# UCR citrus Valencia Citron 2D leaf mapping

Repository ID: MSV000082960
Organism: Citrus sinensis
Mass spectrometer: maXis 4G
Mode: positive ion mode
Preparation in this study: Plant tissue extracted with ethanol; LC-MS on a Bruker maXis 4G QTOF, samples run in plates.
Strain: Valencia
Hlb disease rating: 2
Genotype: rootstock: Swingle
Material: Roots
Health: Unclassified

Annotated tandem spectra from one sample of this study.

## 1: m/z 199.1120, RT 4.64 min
128.063 (7), 129.070 (9, C10H9+ (C4H6O lost)), 131.050 (3, C9H7O+ (C5H8 lost)), 142.077 (2), 144.056 (2), 145.067 (3), 156.095 (2), 157.065 (30, C11H9O+ (C3H6 lost)), 158.071 (4), 165.070 (6, C13H9+ (CH6O lost)), 169.065 (5, C12H9O+ (C2H6 lost)), 170.074 (5), 171.080 (12, C12H11O+ (C2H4 lost)), 181.104 (2), 183.081 (4, C13H11O+ (CH4 lost)), 184.089 (12), 197.099 (2), 199.111 (100, precursor)
Ion formula C14H15O+; adduct and structure open.

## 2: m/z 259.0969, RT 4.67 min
128.062 (2), 161.061 (2, C10H9O2+ (C5H6O2 lost)), 162.031 (2), 171.080 (3, C12H11O+ (C3H4O3 lost)), 189.055 (6, C11H9O3+ (C4H6O lost)), 190.025 (4), 199.037 (2), 199.076 (4, C13H11O2+ (C2H4O2 lost)), 201.057 (2, C12H9O3+ (C3H6O lost)), 205.050 (23, C11H9O4+ (C4H6 lost)), 206.052 (2), 212.047 (3), 217.050 (5, C12H9O4+ (C3H6 lost)), 227.071 (7, C14H11O3+ (CH4O lost)), 229.050 (6, C13H9O4+ (C2H6 lost)), 241.089 (2), 244.075 (4), 259.097 (100, precursor)
Ion formula C15H15O4+; adduct and structure open.

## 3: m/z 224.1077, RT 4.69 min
105.034 (100, C7H5O+), 106.038 (6), 224.108 (94, precursor)
Ion formula C15H14NO+; adduct and structure open.

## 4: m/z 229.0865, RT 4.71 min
128.064 (1), 131.049 (3, C9H7O+ (C5H6O2 lost)), 147.044 (4, C9H7O2+ (C5H6O lost)), 159.044 (6, C10H7O2+ (C4H6O lost)), 173.059 (2, C11H9O2+ (C3H4O lost)), 173.097 (1, C12H13O+ (C2O2 lost)), 174.056 (1), 175.040 (21, C10H7O3+ (C4H6 lost)), 176.042 (3), 187.038 (7, C11H7O3+ (C3H6 lost)), 187.075 (2, C12H11O2+ (C2H2O lost)), 189.058 (1), 201.054 (3, C12H9O3+ (C2H4 lost)), 201.090 (2, C13H13O2+ (CO lost)), 211.074 (1, C14H11O2+ (H2O lost)), 214.063 (2), 229.086 (100, precursor)
Ion formula C14H13O3+; adduct and structure open.

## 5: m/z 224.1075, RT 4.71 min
105.034 (98, C7H5O+), 106.037 (6), 224.107 (100, precursor)
Ion formula C15H14NO+; adduct and structure open.

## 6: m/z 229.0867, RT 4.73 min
131.049 (3, C9H7O+ (C5H6O2 lost)), 147.043 (3, C9H7O2+ (C5H6O lost)), 159.045 (5, C10H7O2+ (C4H6O lost)), 173.061 (1, C11H9O2+ (C3H4O lost)), 174.056 (2), 175.039 (21, C10H7O3+ (C4H6 lost)), 176.042 (2), 186.055 (5), 186.092 (1), 187.040 (8, C11H7O3+ (C3H6 lost)), 187.074 (3), 189.053 (1, C11H9O3+ (C3H4 lost)), 201.056 (3, C12H9O3+ (C2H4 lost)), 210.091 (2), 212.071 (1), 213.055 (2, C13H9O3+ (CH4 lost)), 214.066 (2), 229.087 (100, precursor)
Ion formula C14H13O3+; adduct and structure open.

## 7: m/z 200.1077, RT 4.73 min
117.056 (3), 130.066 (11, C9H8N+ (C4H6O lost)), 132.045 (3, C8H6NO+ (C5H8 lost)), 144.080 (2, C10H10N+ (C3H4O lost)), 146.063 (2), 154.071 (2), 157.093 (2), 158.059 (23, C10H8NO+ (C3H6 lost)), 158.094 (4), 159.067 (6), 160.077 (2, C10H10NO+ (C3H4 lost)), 167.072 (2), 170.059 (6, C11H8NO+ (C2H6 lost)), 172.110 (6), 182.097 (10, C13H12N+ (H2O lost)), 184.076 (2, C12H10NO+ (CH4 lost)), 185.080 (2), 200.108 (100, precursor)
Likely formula C13H13NO ([M+H]+, ion C13H14NO+).
Chance of each structure for C13H13NO [M+H]+: 0.18 3-(3'-Methyl-2'-butenylidene)-2-indolinone, CC(C)=CC=C1C(=O)Nc2ccccc21 | 0.14 2-(3-methylbut-2-enylidene)-1H-indol-3-one, CC(C)=CC=C1Nc2ccccc2C1=O | 0.06 7,7-dimethyl-1H-pyrano[2,3-g]indole, CC1(C)C=Cc2c(ccc3cc[nH]c23)O1 | 0.62 something else

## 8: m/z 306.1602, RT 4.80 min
116.050 (5, C8H6N+), 130.064 (7, C9H8N+), 134.060 (100, C8H8NO+), 144.045 (7, C9H6NO+), 171.087 (5), 175.086 (5, C10H11N2O+), 189.101 (11, C11H13N2O+), 199.090 (4), 247.121 (19, C17H15N2+ (C2H5NO lost)), 259.097 (4), 275.118 (21, C18H15N2O+ (CH5N lost)), 276.121 (6), 282.095 (5), 288.148 (7, C19H18N3+ (H2O lost)), 306.159 (75, precursor)
Likely formula C19H19N3O ([M+H]+, ion C19H20N3O+).

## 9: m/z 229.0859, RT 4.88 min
95.082 (1), 131.051 (3, C9H7O+ (C5H6O2 lost)), 143.053 (2), 152.062 (2), 155.053 (2), 155.086 (3, C12H11+ (C2H2O3 lost)), 173.093 (2), 175.039 (12, C10H7O3+ (C4H6 lost)), 176.043 (2), 185.060 (3, C12H9O2+ (C2H4O lost)), 187.036 (6), 187.073 (2), 189.054 (2, C11H9O3+ (C3H4 lost)), 201.054 (3, C12H9O3+ (C2H4 lost)), 201.093 (3, C13H13O2+ (CO lost)), 213.056 (7, C13H9O3+ (CH4 lost)), 214.063 (4), 229.086 (100, precursor)
Likely formula C14H12O3 ([M+H]+, ion C14H13O3+).
Chance of each structure for C14H12O3 [M+H]+: 0.09 Seselin, CC1(C)C=Cc2c(ccc3ccc(=O)oc23)O1 | 0.09 Xanthyletin, CC1(C)C=Cc2cc3ccc(=O)oc3cc2O1 | 0.82 something else

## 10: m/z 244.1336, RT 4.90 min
129.069 (6, C10H9+), 132.049 (6), 134.060 (11, C8H8NO+), 144.098 (5), 145.065 (11, C10H9O+ (C5H9NO lost)), 174.065 (4), 176.075 (6), 188.072 (100, C11H10NO2+ (C4H8 lost)), 189.052 (36), 189.072 (22), 201.059 (6), 206.036 (5), 214.064 (4), 215.065 (5), 229.085 (12), 230.090 (8), 244.132 (43, precursor)
Likely formula C15H17NO2 ([M+H]+, ion C15H18NO2+).

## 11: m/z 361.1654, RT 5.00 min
163.078 (17), 176.046 (15), 204.040 (5), 204.108 (6), 231.027 (6, C12H7O5+), 231.071 (7), 232.040 (6), 233.045 (90, C12H9O5+), 234.051 (8), 247.060 (36, C13H11O5+), 259.103 (16), 273.111 (8, C16H17O4+ (C4H8O2 lost)), 289.106 (100, C16H17O5+ (C4H8O lost)), 290.112 (20), 314.067 (6), 315.160 (26, C19H23O4+ (CH2O2 lost)), 359.138 (8), 361.161 (39, precursor)
Likely formula C20H24O6 ([M+H]+, ion C20H25O6+).

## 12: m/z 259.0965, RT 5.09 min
134.036 (1), 159.083 (1), 162.033 (2), 171.080 (1, C12H11O+ (C3H4O3 lost)), 177.052 (2), 189.050 (1), 190.026 (2), 198.070 (1), 201.052 (2), 203.036 (1), 205.050 (19, C11H9O4+ (C4H6 lost)), 211.037 (1), 227.070 (3, C14H11O3+ (CH4O lost)), 229.050 (11, C13H9O4+ (C2H6 lost)), 243.064 (8, C14H11O4+ (CH4 lost)), 244.071 (8), 245.073 (2), 259.097 (100, precursor)
Ion formula C15H15O4+; adduct and structure open.

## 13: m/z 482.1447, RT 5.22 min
201.043 (6), 244.059 (52, C13H10NO4+), 245.063 (10), 272.057 (81, C14H10NO5+), 273.060 (23), 274.068 (6), 464.136 (12, C25H22NO8+ (H2O lost)), 482.144 (100, precursor)
Likely formula C25H23NO9 ([M+H]+, ion C25H24NO9+).

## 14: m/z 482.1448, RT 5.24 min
201.041 (9, C8H9O6+), 244.061 (42, C13H10NO4+), 272.055 (95, C14H10NO5+), 273.062 (22, C11H13O8+), 274.068 (6), 464.134 (12, C25H22NO8+ (H2O lost)), 465.137 (5), 482.145 (100, precursor)
Likely formula C25H23NO9 ([M+H]+, ion C25H24NO9+). Likely class: Benzodioxanes.

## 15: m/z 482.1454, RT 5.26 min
244.062 (38, C13H10NO4+), 258.073 (4), 272.056 (84, C14H10NO5+), 273.058 (13), 274.070 (4, C14H12NO5+), 464.139 (8), 465.125 (4), 482.146 (100, precursor)
Likely formula C25H23NO9 ([M+H]+, ion C25H24NO9+).

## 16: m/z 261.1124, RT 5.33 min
177.055 (14, C10H9O3+ (C5H8O lost)), 205.050 (100, C11H9O4+ (C4H8 lost)), 206.053 (10), 261.113 (82, precursor)
Ion formula C15H17O4+; adduct and structure open. Likely class: Coumarins and derivatives.

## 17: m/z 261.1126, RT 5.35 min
149.060 (4, C9H9O2+), 177.054 (11, C10H9O3+ (C5H8O lost)), 205.050 (100, C11H9O4+ (C4H8 lost)), 206.056 (9), 261.112 (59, precursor)
Ion formula C15H17O4+; adduct and structure open. Likely class: Coumarins and derivatives.

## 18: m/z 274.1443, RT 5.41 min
211.075 (5, C14H11O2+ (C2H9NO lost)), 213.056 (8), 229.086 (100, C14H13O3+ (C2H7N lost)), 230.089 (17)
Ion formula C16H20NO3+; adduct and structure open.

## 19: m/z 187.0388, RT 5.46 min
115.055 (3, C9H7+ (C2O3 lost)), 131.050 (21, C9H7O+ (C2O2 lost)), 132.052 (3), 143.048 (1, C10H7O+ (CO2 lost)), 159.043 (8, C10H7O2+ (CO lost)), 160.046 (1), 171.043 (1), 187.039 (100, precursor)
Ion formula C11H7O3+; adduct and structure open. Likely class: Coumarins and derivatives.

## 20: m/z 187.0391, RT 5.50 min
103.054 (3, C8H7+ (C3O3 lost)), 115.024 (1), 115.055 (3, C9H7+ (C2O3 lost)), 131.049 (22, C9H7O+ (C2O2 lost)), 131.085 (2), 132.034 (1), 132.053 (3), 143.012 (1), 143.049 (1, C10H7O+ (CO2 lost)), 159.044 (13, C10H7O2+ (CO lost)), 160.045 (2), 171.046 (1), 173.093 (1), 176.065 (2), 187.039 (100, precursor)
Likely formula C11H6O3 ([M+H]+, ion C11H7O3+). Likely class: Coumarins and derivatives.

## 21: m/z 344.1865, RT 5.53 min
188.070 (22, C11H10NO2+), 189.055 (11, C11H9O3+), 200.071 (12, C12H10NO2+), 224.107 (5, C15H14NO+), 227.095 (5), 241.084 (5, C15H13O3+), 242.117 (100, C15H16NO2+), 243.120 (11), 259.099 (17), 260.128 (18, C15H18NO3+ (C5H8O lost)), 286.075 (8), 344.186 (91, precursor)
Ion formula C20H26NO4+; adduct and structure open. Likely class: Quinolines and derivatives.

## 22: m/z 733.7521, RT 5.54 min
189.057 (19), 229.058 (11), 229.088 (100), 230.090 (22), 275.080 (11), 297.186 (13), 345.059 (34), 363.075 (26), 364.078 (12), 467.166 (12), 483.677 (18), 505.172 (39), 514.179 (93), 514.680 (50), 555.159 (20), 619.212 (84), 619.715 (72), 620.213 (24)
Unassigned.

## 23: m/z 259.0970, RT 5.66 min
81.018 (3, CH5O4+), 119.085 (5, C9H11+), 174.030 (3), 176.038 (3), 189.054 (5, C11H9O3+ (C4H6O lost)), 193.047 (3), 202.089 (2), 205.047 (7), 206.075 (2), 217.053 (6), 217.085 (3, C13H13O3+ (C2H2O lost)), 227.070 (9, C14H11O3+ (CH4O lost)), 229.048 (23, C13H9O4+ (C2H6 lost)), 230.058 (5), 231.073 (3), 236.085 (3), 244.022 (3), 259.096 (100, precursor)
Ion formula C15H15O4+; adduct and structure open.
Chance of each structure for C15H14O4 [M+H]+: 0.10 5-Methoxyseselin, COc1cc2c(c3oc(=O)ccc13)C=CC(C)(C)O2 | 0.09 4-methoxy-8,8-dimethylpyrano[2,3-f]chromen-2-one, COc1cc(=O)oc2c3c(ccc12)OC(C)(C)C=C3 | 0.04 Luvangetin, COc1c2c(cc3ccc(=O)oc13)C=CC(C)(C)O2 | 0.77 something else

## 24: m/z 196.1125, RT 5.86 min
161.038 (7), 170.041 (6), 180.081 (20, C13H10N+ (CH4 lost)), 181.089 (100), 182.093 (9), 196.112 (62, precursor)
Likely formula C14H13N ([M+H]+, ion C14H14N+).

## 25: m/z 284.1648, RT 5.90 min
130.067 (19), 142.066 (72, C10H8N+), 143.067 (15), 170.055 (10), 170.095 (13, C12H12N+), 180.083 (10, C13H10N+), 181.089 (63), 182.096 (17, C13H12N+), 196.113 (45, C14H14N+ (C4H8O2 lost)), 198.128 (100, C14H16N+ (C4H6O2 lost)), 200.107 (14, C13H14NO+ (C5H8O lost)), 210.126 (14), 224.114 (12), 226.126 (29), 237.151 (12), 240.177 (10), 266.153 (45, C18H20NO+ (H2O lost)), 268.170 (55)
Ion formula C18H22NO2+; adduct and structure open.

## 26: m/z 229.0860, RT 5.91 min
131.050 (2, C9H7O+ (C5H6O2 lost)), 147.043 (2), 159.045 (5, C10H7O2+ (C4H6O lost)), 173.061 (1, C11H9O2+ (C3H4O lost)), 173.097 (1, C12H13O+ (C2O2 lost)), 175.039 (18, C10H7O3+ (C4H6 lost)), 176.043 (2), 185.058 (1), 187.039 (7, C11H7O3+ (C3H6 lost)), 187.076 (3, C12H11O2+ (C2H2O lost)), 188.043 (1), 189.056 (1, C11H9O3+ (C3H4 lost)), 201.055 (3, C12H9O3+ (C2H4 lost)), 201.092 (1, C13H13O2+ (CO lost)), 211.076 (1, C14H11O2+ (H2O lost)), 213.055 (3, C13H9O3+ (CH4 lost)), 214.065 (3), 229.086 (100, precursor)
Ion formula C14H13O3+; adduct and structure open.

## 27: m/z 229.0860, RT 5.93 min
131.049 (1, C9H7O+ (C5H6O2 lost)), 147.044 (2, C9H7O2+ (C5H6O lost)), 159.045 (5, C10H7O2+ (C4H6O lost)), 169.067 (1), 173.060 (1, C11H9O2+ (C3H4O lost)), 175.039 (18, C10H7O3+ (C4H6 lost)), 176.041 (2), 185.059 (2, C12H9O2+ (C2H4O lost)), 187.038 (8, C11H7O3+ (C3H6 lost)), 187.075 (2, C12H11O2+ (C2H2O lost)), 189.056 (1, C11H9O3+ (C3H4 lost)), 199.037 (1, C12H7O3+ (C2H6 lost)), 201.054 (3, C12H9O3+ (C2H4 lost)), 201.091 (1, C13H13O2+ (CO lost)), 211.076 (2, C14H11O2+ (H2O lost)), 213.055 (4, C13H9O3+ (CH4 lost)), 214.062 (3), 229.086 (100, precursor)
Ion formula C14H13O3+; adduct and structure open. Likely class: Coumarins and derivatives.

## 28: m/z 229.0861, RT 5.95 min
131.050 (3, C9H7O+ (C5H6O2 lost)), 147.046 (2), 159.045 (3, C10H7O2+ (C4H6O lost)), 173.059 (2, C11H9O2+ (C3H4O lost)), 173.096 (1, C12H13O+ (C2O2 lost)), 175.040 (16, C10H7O3+ (C4H6 lost)), 176.043 (1), 185.062 (1), 186.067 (1), 187.039 (6, C11H7O3+ (C3H6 lost)), 187.076 (3, C12H11O2+ (C2H2O lost)), 189.055 (2, C11H9O3+ (C3H4 lost)), 201.056 (2, C12H9O3+ (C2H4 lost)), 201.090 (1, C13H13O2+ (CO lost)), 211.075 (1, C14H11O2+ (H2O lost)), 213.054 (3, C13H9O3+ (CH4 lost)), 214.063 (4), 229.086 (100, precursor)
Ion formula C14H13O3+; adduct and structure open. Likely class: Coumarins and derivatives.

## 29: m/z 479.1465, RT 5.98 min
251.068 (100, C14H12NaO3+), 252.074 (10), 269.080 (27), 270.084 (10), 479.146 (6, precursor)
Ion formula C28H24NaO6+; adduct and structure open. Likely class: Coumarins and derivatives.
